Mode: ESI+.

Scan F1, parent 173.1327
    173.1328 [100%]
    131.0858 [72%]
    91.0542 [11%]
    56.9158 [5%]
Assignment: Ion formula C13H17+; adduct and structure open. Confidence 1.00. RT = 1218 s.
Peak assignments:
173.1328 = precursor
131.0858 = C10H11+ (loss of C3H6)
91.0542 = C7H7+ (loss of C6H10)

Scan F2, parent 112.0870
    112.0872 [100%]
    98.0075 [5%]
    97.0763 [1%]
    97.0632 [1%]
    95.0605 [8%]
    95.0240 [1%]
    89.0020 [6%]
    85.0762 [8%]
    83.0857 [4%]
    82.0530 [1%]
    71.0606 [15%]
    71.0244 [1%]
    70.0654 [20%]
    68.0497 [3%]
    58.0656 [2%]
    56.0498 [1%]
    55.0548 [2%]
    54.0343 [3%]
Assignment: Ion formula C5H10N3+; adduct and structure open. Confidence 1.00. RT = 1216 s.
Peak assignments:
112.0872 = precursor
95.0605 = C5H7N2+ (loss of NH3)
85.0762 = C4H9N2+ (loss of HCN)
71.0606 = C3H7N2+ (loss of C2H3N)
70.0654 = C4H8N+ (loss of CH2N2)
68.0497 = C4H6N+ (loss of CH4N2)
58.0656 = C3H8N+ (loss of C2H2N2)
55.0548 = C4H7+ (loss of CH3N3)
54.0343 = C3H4N+ (loss of C2H6N2)

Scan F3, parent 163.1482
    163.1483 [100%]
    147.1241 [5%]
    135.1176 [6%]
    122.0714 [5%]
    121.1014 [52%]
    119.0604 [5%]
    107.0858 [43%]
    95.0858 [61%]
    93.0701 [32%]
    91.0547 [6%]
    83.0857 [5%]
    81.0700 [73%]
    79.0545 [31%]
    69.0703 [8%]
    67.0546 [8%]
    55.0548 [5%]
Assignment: Ion formula C12H19+; adduct and structure open. Confidence 1.00. RT = 1220 s.
Peak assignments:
163.1483 = precursor
135.1176 = C10H15+ (loss of C2H4)
121.1014 = C9H13+ (loss of C3H6)
107.0858 = C8H11+ (loss of C4H8)
95.0858 = C7H11+ (loss of C5H8)
93.0701 = C7H9+ (loss of C5H10)
91.0547 = C7H7+ (loss of C5H12)
83.0857 = C6H11+ (loss of C6H8)
81.0700 = C6H9+ (loss of C6H10)
79.0545 = C6H7+ (loss of C6H12)
69.0703 = C5H9+ (loss of C7H10)
67.0546 = C5H7+ (loss of C7H12)
55.0548 = C4H7+ (loss of C8H12)

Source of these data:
Sample origin: Camellia sinensis
MS platform: Thermo Q-Exactive Focus
Run details: material: dark tea leaves; factory: Anhui Huangshan Juhuite Tea Co. Ltd; time: 1 years storage; treatment: Keemum an tea
Dataset: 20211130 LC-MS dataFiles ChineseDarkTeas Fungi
